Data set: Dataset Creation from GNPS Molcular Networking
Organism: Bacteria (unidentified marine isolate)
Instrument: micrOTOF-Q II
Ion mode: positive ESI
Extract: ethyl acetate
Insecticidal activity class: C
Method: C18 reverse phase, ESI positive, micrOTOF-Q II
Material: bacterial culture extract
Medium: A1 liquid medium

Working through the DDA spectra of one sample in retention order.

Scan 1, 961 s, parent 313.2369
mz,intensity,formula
91.0528,12,C7H7+
93.0650,12,
105.0665,15,
107.0843,29,C8H11+
109.0983,15,
141.1315,10,
277.2145,89,C18H29O2+ (2 H2O lost)
278.2095,28,
295.2248,100,C18H31O3+ (H2O lost)
296.2281,40,
What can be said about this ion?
C18H33O4+; most likely C18H32O4 as [M+H]+. No structure assigned. Confidence 0.92.

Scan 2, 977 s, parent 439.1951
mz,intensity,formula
280.1440,100,C17H18N3O+ (C6H9NO4 lost)
281.1478,17,
308.1395,25,C18H18N3O2+ (C5H9NO3 lost)
309.1392,4,C22H17N2+ (CH10N2O5 lost)
Best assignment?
C23H27N4O5+; most likely C23H26N4O5 as [M+H]+. No structure assigned. Likely class: Carboxylic acids and derivatives. Confidence 0.93.

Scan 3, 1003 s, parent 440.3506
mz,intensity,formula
98.0936,13,
105.0638,1,
380.3321,31,C27H42N+ (C2H4O2 lost)
381.3319,10,
382.3394,2,
440.3498,100,C29H46NO2+ precursor
What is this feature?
C29H46NO2+; most likely C29H45NO2 as [M+H]+. No structure assigned. Confidence 0.96.
Chance of each structure for C29H45NO2 [M+H]+: CC(=O)OC1CCC2(C)C(=CCC3C2CCC2(C)C3CC3C2C(C)C2CCC(C)CN23)C1 10%; CC(=O)OC1CC2C3CC=C4CC=CCC4(C)C3CCC2(C)C1C(C)C1CCC(C)CN1 (in silico) 3%; not listed 87%

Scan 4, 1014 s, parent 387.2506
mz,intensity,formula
95.0822,11,
105.0692,24,C8H9+
107.0815,22,
119.0834,17,C9H11+
121.0648,100,C8H9O+
122.0647,14,
147.0815,33,C10H11O+
333.2222,22,C24H29O+ (3 H2O lost)
351.2284,18,C24H31O2+ (2 H2O lost)
369.2424,36,C24H33O3+ (H2O lost)
Best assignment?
Composition C24H35O4+; not identified further. Confidence 0.99.

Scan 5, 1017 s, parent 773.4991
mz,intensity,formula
121.0649,11,C8H9O+
147.0814,8,C10H11O+
333.2170,10,C24H29O+
351.2323,22,
352.2312,7,
369.2427,68,
370.2465,24,
387.2534,100,C24H35O4+
388.2554,30,
389.2617,7,
Best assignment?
Composition C48H69O8+; not identified further. Likely class: Steroids and steroid derivatives. Confidence 0.93.

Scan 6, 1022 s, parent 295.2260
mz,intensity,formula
93.0697,9,C7H9+
95.0819,23,
105.0668,56,
107.0826,35,
109.1040,27,
119.0821,9,
121.1022,21,C9H13+ (C9H18O3 lost)
259.2062,18,C18H27O+ (2 H2O lost)
277.2119,100,C18H29O2+ (H2O lost)
278.2235,23,
Identity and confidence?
Composition C18H31O3+; not identified further. Confidence 0.96.

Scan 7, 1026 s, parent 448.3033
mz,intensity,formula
105.0674,8,
107.0842,6,C8H11+
319.2343,9,
337.2537,33,C24H33O+ (C2H9NO4 lost)
355.2657,10,
412.2833,100,C26H38NO3+ (2 H2O lost)
413.2854,29,
414.2896,8,
430.2940,56,C26H40NO4+ (H2O lost)
431.2969,15,
Identity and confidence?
Composition C26H42NO5+; not identified further. Likely class: Steroids and steroid derivatives. Confidence 1.00.

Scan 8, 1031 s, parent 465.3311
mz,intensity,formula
105.0686,5,C8H9+
119.0837,5,C9H11+
337.2509,12,C24H33O+ (C2H12N2O4 lost)
355.2626,7,C24H35O2+ (C2H10N2O3 lost)
412.2836,100,C26H38NO3+ (2 H2O + NH3 lost)
413.2870,24,
414.2903,5,
430.2943,87,C26H40NO4+ (H2O + NH3 lost)
431.2967,23,
448.3057,5,C26H42NO5+ (NH3 lost)
What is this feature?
Composition C26H45N2O5+; not identified further. Likely class: Steroids and steroid derivatives. Confidence 0.99.

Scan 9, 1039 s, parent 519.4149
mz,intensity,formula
128.1047,5,C7H14NO+
483.3913,83,C31H51N2O2+ (2 H2O lost)
484.3958,20,
501.4034,100,C31H53N2O3+ (H2O lost)
502.4052,27,
503.4069,7,
519.4103,15,C31H55N2O4+ precursor
What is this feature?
C31H55N2O4+; most likely C31H54N2O4 as [M+H]+. No structure assigned. Likely class: Steroids and steroid derivatives. Confidence 0.97.
Chance of each structure for C31H54N2O4 [M+H]+: CC(=O)NCCCCCNC(=O)CCC(C)C1CCC2C3CCC4CC(O)CCC4(C)C3CC(O)C12C (in silico) 16%; not listed 84%

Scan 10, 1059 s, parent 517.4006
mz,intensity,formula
128.1075,10,C7H14NO+
337.2522,6,
481.3799,67,C31H49N2O2+ (2 H2O lost)
482.3842,21,
483.3902,4,
499.3908,100,C31H51N2O3+ (H2O lost)
500.3946,25,
501.3983,6,
517.4009,100,C31H53N2O4+ precursor
Annotation?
Best ion formula, uncertain: C31H53N2O4+. Confidence 0.64.
Chance of each structure for C31H54N2O5 [M+H-H2O]+: N-acetyl-cadaverine-CA, CC(=O)NCCCCCNC(=O)CCC(C)C1CCC2C3C(O)CC4CC(O)CCC4(C)C3CC(O)C12C (in silico) 10%; not listed 90%

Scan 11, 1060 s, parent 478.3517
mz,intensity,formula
105.0688,6,C8H9+
107.0817,5,
339.2699,5,
442.3298,100,C28H44NO3+ (2 H2O lost)
443.3341,30,
458.3220,22,
459.3296,8,
460.3393,28,C28H46NO4+ (H2O lost)
461.3423,10,
478.3551,9,C28H48NO5+ precursor
Identity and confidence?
C28H48NO5+; most likely C28H47NO5 as [M+H]+. No structure assigned. Confidence 0.93.

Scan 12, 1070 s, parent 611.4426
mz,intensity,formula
533.3996,13,C36H53O3+ (CH6N2O2 lost)
557.4103,100,C37H53N2O2+ (3 H2O lost)
558.4143,45,
559.4108,10,C33H55N2O5+ (C4H4 lost)
575.4200,68,C37H55N2O3+ (2 H2O lost)
576.4223,29,
577.4273,7,
593.4293,33,C37H57N2O4+ (H2O lost)
594.4353,14,
611.4399,49,C37H59N2O5+ precursor
Annotation?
C37H59N2O5+; most likely C37H58N2O5 as [M+H]+. No structure assigned. Likely class: Steroids and steroid derivatives. Confidence 0.90.
Chance of each structure for C37H58N2O5 [M+H]+: CC(CCC(=O)NCCCCCNC(=O)Cc1ccccc1)C1CCC2C3C(O)CC4CC(O)CCC4(C)C3CC(O)C12C (in silico) 15%; Cc1ccc(C(=O)NCCCCCNC(=O)CCC(C)C2CCC3C4C(O)CC5CC(O)CCC5(C)C4CC(O)C23C)cc1 (in silico) 5%; not listed 80%

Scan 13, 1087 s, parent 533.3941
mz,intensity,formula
102.0880,21,
497.3683,18,C31H49N2O3+ (2 H2O lost)
498.3643,7,
499.3875,21,
515.3835,100,C31H51N2O4+ (H2O lost)
516.3853,32,
517.3940,15,
518.3925,8,
531.3199,7,
533.3930,63,C31H53N2O5+ precursor
Annotation?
Composition C31H53N2O5+; not identified further. Another ion of the same compound would help confirm this. Confidence 0.98.

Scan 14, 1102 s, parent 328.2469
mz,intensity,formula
105.0693,12,C8H9+
107.0838,12,C8H11+
125.0960,7,C8H13O+
149.0984,5,
257.1909,7,C18H25O+ (H9NO3 lost)
275.2010,100,C18H27O2+ (2 H2O + NH3 lost)
276.2037,22,
293.2111,68,C18H29O3+ (H2O + NH3 lost)
294.2144,13,
311.2197,6,C18H31O4+ (NH3 lost)
What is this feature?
Composition C18H34NO4+; not identified further. Confidence 0.99.

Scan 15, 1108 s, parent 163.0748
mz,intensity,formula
103.0568,25,
105.0702,100,C8H9+ (C2H2O2 lost)
106.0711,14,
115.0552,29,C9H7+ (CH4O2 lost)
What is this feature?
C10H11O2+; most likely C10H10O2 as [M+H]+. No structure assigned. Confidence 0.98.
Chance of each structure for C10H10O2 [M+H]+: Safrole, C=CCc1ccc2c(c1)OCO2 11%; not listed 89%

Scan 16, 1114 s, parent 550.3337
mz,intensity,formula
105.0672,8,
107.0876,6,C5H12FO+
335.2300,9,
339.2625,10,
410.2671,14,
414.2984,100,
415.2997,28,
428.2714,9,
446.2834,6,
500.3379,6,
What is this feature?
Ion C23H45FN7O7+; neutral C23H44FN7O7, RDBE 5; structure open.

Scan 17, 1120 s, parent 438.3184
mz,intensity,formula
285.1838,16,
317.2241,16,
335.2360,66,C24H31O+ (CH13NO4 lost)
353.2462,37,C24H33O2+ (CH11NO3 lost)
367.2621,100,C25H35O2+ (H9NO3 lost)
368.2682,20,
371.2572,14,C24H35O3+ (CH9NO2 lost)
385.2704,50,C25H37O3+ (2 H2O + NH3 lost)
386.2722,12,
403.2854,48,C25H39O4+ (H2O + NH3 lost)
Annotation?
C25H44NO5+; most likely C25H40O5 as [M+NH4]+. No structure assigned. Likely class: Steroids and steroid derivatives. Confidence 0.98.
Chance of each structure for C25H40O5 [M+NH4]+: COC(=O)CCC(C)C1CCC2C3C(=O)CC4CC(O)CCC4(C)C3CC(O)C12C 43%; not listed 57%

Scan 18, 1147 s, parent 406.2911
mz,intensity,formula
105.0686,7,C8H9+
107.0842,5,C8H11+
325.2513,28,C23H33O+ (CH7NO3 lost)
326.2520,8,
353.2437,17,C24H33O2+ (2 H2O + NH3 lost)
354.2503,4,
371.2577,100,C24H35O3+ (H2O + NH3 lost)
372.2604,23,
389.2699,15,C24H37O4+ (NH3 lost)
Which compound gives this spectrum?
C24H40NO4+; most likely C24H36O4 as [M+NH4]+. No structure assigned. Likely class: Steroids and steroid derivatives. Confidence 0.95.
Chance of each structure for C24H36O4 [M+NH4]+: 3,12-Diketocholanic acid, CC(CCC(=O)O)C1CCC2C3CCC4CC(=O)CCC4(C)C3CC(=O)C12C 45%; 3,7-Diketocholanic acid, CC(CCC(=O)O)C1CCC2C3C(=O)CC4CC(=O)CCC4(C)C3CCC12C 7%; not listed 48%

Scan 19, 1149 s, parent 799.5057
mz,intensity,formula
411.2478,100,
412.2545,52,
413.2612,9,C24H38NaO4+
Which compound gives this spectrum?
Composition C48H72NaO8+; not identified further. Likely class: Steroids and steroid derivatives. Confidence 1.00.

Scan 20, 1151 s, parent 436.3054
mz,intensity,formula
333.2316,8,
351.2287,64,C24H31O2+ (CH11NO3 lost)
352.2266,17,C23H30NO2+ (C2H12O3 lost)
369.2421,96,C24H33O3+ (CH9NO2 lost)
370.2455,26,
383.2576,51,C25H35O3+ (2 H2O + NH3 lost)
384.2579,8,
401.2711,100,C25H37O4+ (H2O + NH3 lost)
402.2694,27,
403.2732,9,
What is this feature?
C25H42NO5+; most likely C25H38O5 as [M+NH4]+. No structure assigned. Likely class: Steroids and steroid derivatives. Confidence 0.92.
